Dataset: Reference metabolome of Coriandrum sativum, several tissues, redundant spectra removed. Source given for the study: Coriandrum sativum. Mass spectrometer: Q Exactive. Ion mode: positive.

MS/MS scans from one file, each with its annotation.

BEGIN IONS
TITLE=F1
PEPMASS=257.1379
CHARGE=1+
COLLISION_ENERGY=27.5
53.039 4 C4H5+
57.034 21 C3H5O+
67.055 30 C5H7+
69.034 4 C4H5O+
69.070 5 C5H9+
70.066 5
71.050 4 C4H7O+
79.055 9 C6H7+
81.034 96 C5H5O+
81.070 9 C6H9+
83.050 5 C5H7O+
85.029 21 C4H5O2+
86.097 16
91.055 71 C7H7+
93.070 26 C7H9+
95.049 4 C6H7O+
95.086 23 C7H11+
105.070 7 C8H9+
109.101 17 C8H13+
110.071 5
119.086 100 C9H11+
121.065 6 C8H9O+
121.101 5 C9H13+
137.060 5 C8H9O2+
137.096 57 C9H13O+
147.080 12 C10H11O+
158.974 13
165.091 78 C10H13O2+
176.984 5
183.101 15 C10H15O3+
201.112 4 C10H17O4+
216.979 7
234.990 36
239.127 15 C13H19O4+
253.001 6
257.138 58 C13H21O5+ (precursor)
END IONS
Ion C13H21O5+; neutral C13H20O5, RDBE 4; structure open.

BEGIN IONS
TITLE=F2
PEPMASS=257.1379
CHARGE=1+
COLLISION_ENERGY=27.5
53.039 2
57.034 3
67.055 5 C5H7+
70.066 2
79.055 3
81.034 100 C5H5O+
81.070 2
83.050 2
91.055 12 C7H7+
93.070 6 C7H9+
95.086 3
97.029 2
107.049 6 C7H7O+
109.102 2
119.086 13 C9H11+
121.065 4 C8H9O+
123.081 2
137.096 14 C9H13O+
147.080 5 C10H11O+
165.091 36 C10H13O2+
183.101 2
234.990 2
239.127 8 C13H19O4+
257.138 3 C13H21O5+ (precursor)
END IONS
The ion is C13H21O5+.

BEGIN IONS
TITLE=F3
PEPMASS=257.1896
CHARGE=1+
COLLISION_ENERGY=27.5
67.055 5 C5H7+
79.055 5 C6H7+
81.070 5 C6H9+
91.055 8 C7H7+
93.070 16 C7H9+
95.050 5 C6H7O+
95.086 10 C7H11+
105.070 20 C8H9+
107.086 16 C8H11+
109.065 7 C7H9O+
109.101 9 C8H13+
117.070 6 C9H9+
119.086 19 C9H11+
121.101 64 C9H13+
123.080 5 C8H11O+
131.085 12 C10H11+
133.101 11 C10H13+
135.080 24 C9H11O+
137.096 6 C9H13O+
142.078 5
143.085 14 C11H11+
145.101 17 C11H13+
157.101 17 C12H13+
159.117 16 C12H15+
163.111 5 C11H15O+
169.101 9 C13H13+
171.117 9 C13H15+
173.132 20 C13H17+
183.117 8 C14H15+
197.132 7 C15H17+
199.148 29 C15H19+
201.127 5
213.163 10 C16H21+
215.179 7 C16H23+
239.179 17 C18H23+
257.190 100 C18H25O+ (precursor)
END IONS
The ion is C18H25O+. Class: Prenol lipids.

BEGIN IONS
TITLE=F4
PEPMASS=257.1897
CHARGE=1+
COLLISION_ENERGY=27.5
55.055 5 C4H7+
57.034 10 C3H5O+
67.055 14 C5H7+
69.071 5 C5H9+
79.055 6 C6H7+
81.070 10 C6H9+
83.086 4 C6H11+
91.055 14 C7H7+
93.070 6 C7H9+
95.086 8 C7H11+
105.070 12 C8H9+
107.086 4 C8H11+
117.070 23 C9H9+
119.086 10 C9H11+
129.070 18 C10H9+
130.078 4
131.086 27 C10H11+
133.101 5 C10H13+
143.085 18 C11H11+
145.101 53 C11H13+
147.117 5 C11H15+
155.085 6 C12H11+
157.101 17 C12H13+
159.117 35 C12H15+
161.096 4 C11H13O+
169.101 10 C13H13+
171.117 10 C13H15+
173.133 13 C13H17+
183.117 11 C14H15+
185.132 50 C14H17+
197.133 8 C15H17+
199.148 3 C15H19+
201.164 5 C15H21+
229.195 5 C17H25+
239.179 24 C18H23+
257.190 100 C18H25O+ (precursor)
END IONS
The ion is C18H25O+.

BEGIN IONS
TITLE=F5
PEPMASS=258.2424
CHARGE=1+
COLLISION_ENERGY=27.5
55.055 1
56.050 6 C3H6N+
57.034 1
57.071 10 C4H9+
58.066 1
67.055 2 C5H7+
69.034 3 C4H5O+
69.070 3 C5H9+
70.066 2 C4H8N+
71.050 1
71.086 5 C5H11+
74.061 1
81.070 2 C6H9+
85.102 2 C6H13+
86.061 35 C4H8NO+
87.045 33 C4H7O2+
91.055 1
93.070 1
95.086 1 C7H11+
97.065 1
102.055 10 C4H8NO2+
104.071 1
146.104 1
163.039 1
171.044 1
172.206 5 C11H26N+
196.205 2 C13H26N+
199.169 1 C12H23O2+
212.200 1
214.179 1
214.217 3 C13H28NO+
215.070 1
240.115 4
240.232 6 C15H30NO+
258.243 100 C15H32NO2+ (precursor)
END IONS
C15H32NO2+; most likely C15H31NO2 as [M+H]+. No structure assigned.
Chance of each structure for C15H31NO2 [M+H]+: CCCCCCCCCCCNC(C)(C)C(=O)O (0.22); 4-(undecylamino)butanoic acid, CCCCCCCCCCCNCCCC(=O)O (0.12); other (0.66)

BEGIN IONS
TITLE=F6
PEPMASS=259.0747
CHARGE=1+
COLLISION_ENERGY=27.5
56.966 5
57.034 2
69.034 6 C4H5O+
73.029 3
74.006 5 C2H4NS+
84.045 3
84.081 7 C5H10N+
85.029 11 C4H5O2+
86.097 4
97.029 6 C5H5O2+
98.976 4
100.022 84 C4H6NS+
112.991 6 CH5O4S+
116.986 2
118.032 4 C4H8NOS+
119.019 7
129.102 4
131.002 7
133.034 5
146.027 100 C5H8NO2S+
148.038 2
149.012 3
163.039 4
169.044 10 C7H9N2OS+
175.008 3
177.007 3
178.049 15
189.024 3
193.038 4
199.022 6
211.048 3
213.069 15 C9H13N2O2S+
217.020 4
235.049 8
241.031 3
259.074 33 C10H15N2O4S+ (precursor)
END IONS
The ion is C10H15N2O4S+. Class: Carboxylic acids and derivatives.

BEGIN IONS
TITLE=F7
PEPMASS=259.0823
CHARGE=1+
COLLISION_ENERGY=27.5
56.050 2 C3H6N+
58.996 1
70.066 1
79.055 1
84.045 1
84.081 1
85.011 1
86.006 1
86.097 1
91.055 1
98.097 3
102.055 1
113.042 1
116.017 1
118.052 1
131.060 1 C8H7N2+
133.076 2 C8H9N2+
146.060 1
156.084 2
156.102 2
158.071 2 C9H8N3+
170.071 7 C10H8N3+
188.082 28 C10H10N3O+
206.092 1
214.061 12 C11H8N3O2+
215.055 2
216.078 3 C11H10N3O2+
231.088 1
232.071 25 C11H10N3O3+
234.087 1
241.072 1
259.082 100 C12H11N4O3+ (precursor)
END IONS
C12H11N4O3+; most likely C12H10N4O3 as [M+H]+. No structure assigned. Class: Pteridines and derivatives.
Chance of each structure for C12H10N4O3 [M+H]+: 11-hydroxylumichrome, Cc1cc2nc3[nH]c(=O)[nH]c(=O)c3nc2cc1CO (0.30); 8-(hydroxymethyl)-7-methyl-1H-benzo[g]pteridine-2,4-dione, Cc1cc2nc3c(=O)[nH]c(=O)nc-3[nH]c2cc1CO (in silico) (0.06); other (0.64)

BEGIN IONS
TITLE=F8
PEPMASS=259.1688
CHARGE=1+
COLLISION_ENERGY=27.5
53.039 19 C4H5+
55.019 9 C3H3O+
55.055 10 C4H7+
57.071 29 C4H9+
67.055 16 C5H7+
69.034 12 C4H5O+
69.071 8 C5H9+
77.039 12 C6H5+
79.055 17 C6H7+
81.034 51 C5H5O+
85.102 57 C6H13+
91.055 32 C7H7+
93.070 8 C7H9+
95.050 13 C6H7O+
95.086 15 C7H11+
105.034 13 C7H5O+
105.070 22 C8H9+
107.049 18 C7H7O+
109.028 7 C6H5O2+
113.096 48 C7H13O+
115.054 9 C9H7+
117.070 17 C9H9+
119.086 14 C9H11+
128.062 19 C10H8+•
129.070 29 C10H9+
131.085 10 C10H11+
133.064 10 C9H9O+
143.086 14 C11H11+
145.065 18 C10H9O+
147.080 27 C10H11O+
157.065 11 C11H9O+
171.080 8 C12H11O+
175.075 7 C11H11O2+
217.122 38 C14H17O2+
231.174 8 C16H23O+
259.169 100 C17H23O2+ (precursor)
END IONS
The ion is C17H23O2+.

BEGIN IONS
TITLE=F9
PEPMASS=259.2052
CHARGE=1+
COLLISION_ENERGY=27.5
55.055 9 C4H7+
67.055 7 C5H7+
69.071 35 C5H9+
71.050 28 C4H7O+
79.055 7 C6H7+
81.070 16 C6H9+
83.086 9 C6H11+
85.065 27 C5H9O+
91.055 8 C7H7+
93.070 16 C7H9+
95.086 19 C7H11+
105.070 23 C8H9+
107.086 19 C8H11+
109.065 10 C7H9O+
109.101 16 C8H13+
111.081 19 C7H11O+
119.086 56 C9H11+
121.101 12 C9H13+
123.117 27 C9H15+
131.086 11 C10H11+
133.101 32 C10H13+
135.080 21 C9H11O+
145.101 29 C11H13+
147.116 17 C11H15+
157.101 10 C12H13+
159.117 36 C12H15+
161.132 33 C12H17+
171.116 16 C13H15+
173.133 10 C13H17+
175.148 100 C13H19+
176.155 8
185.132 14 C14H17+
201.163 26 C15H21+
203.143 11 C14H19O+
241.195 16 C18H25+
259.205 96 C18H27O+ (precursor)
END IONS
The ion is C18H27O+. Class: Prenol lipids.

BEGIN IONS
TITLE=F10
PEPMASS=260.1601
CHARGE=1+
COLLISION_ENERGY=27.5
56.050 8 C3H6N+
69.070 3
72.081 3
83.061 67 C4H7N2+
84.045 91 C4H6NO+
84.081 38 C5H10N+
85.029 3
86.097 100 C5H12N+
97.028 2
98.976 3
101.071 9 C4H9N2O+
116.986 2
129.066 7 C5H9N2O2+
129.102 9 C6H13N2O+
130.086 7 C6H12NO2+
132.102 36 C6H14NO2+
141.065 3
143.117 6 C7H15N2O+
147.113 7 C6H15N2O2+
157.133 5 C8H17N2O+
171.113 4 C8H15N2O2+
177.006 2
185.128 2
196.144 10 C10H18N3O+
197.128 31 C10H17N2O2+
225.124 4
242.150 86 C11H20N3O3+
243.134 58 C11H19N2O4+
243.172 3
260.160 7 C11H22N3O4+ (precursor)
END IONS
C11H22N3O4+; most likely C11H21N3O4 as [M+H]+. No structure assigned. Class: Carboxylic acids and derivatives.
Chance of each structure for C11H21N3O4 [M+H]+: Gln-Ile, CCC(C)C(NC(=O)C(N)CCC(N)=O)C(=O)O (0.10); Gln-Leu, CC(C)CC(NC(=O)C(N)CCC(N)=O)C(=O)O (0.06); other (0.84)

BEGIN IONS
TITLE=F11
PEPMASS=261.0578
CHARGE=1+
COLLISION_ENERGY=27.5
86.097 1
171.026 1 C5H8NaO5+
201.038 1 C6H10NaO6+
229.032 18 C7H10NaO7+
243.047 3 C8H12NaO7+
261.058 100 C8H14NaO8+ (precursor)
END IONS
C8H14NaO8+; most likely C8H14O8 as [M+Na]+. No structure assigned.

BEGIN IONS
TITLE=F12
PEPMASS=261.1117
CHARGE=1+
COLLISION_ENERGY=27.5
69.034 7 C4H5O+
69.882 3
79.055 2
81.070 2
107.049 4 C7H7O+
109.065 3
117.070 2
135.044 3
141.070 5 C11H9+
145.065 9 C10H9O+
154.077 4
159.081 3
161.060 2
169.101 6 C13H13+
173.060 6 C11H9O2+
173.096 3
178.078 2
179.085 5 C14H11+
181.065 2
182.073 5
185.060 2
187.111 4 C13H15O+
189.055 3
197.096 14 C14H13O+
200.083 3
201.054 4 C12H9O3+
201.091 2
213.054 8 C13H9O3+
215.106 22 C14H15O2+
225.091 26 C15H13O2+
227.070 3
228.078 13 C14H12O3+•
233.117 2
243.101 85 C15H15O3+
244.104 2
261.112 100 C15H17O4+ (precursor)
END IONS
The ion is C15H17O4+.
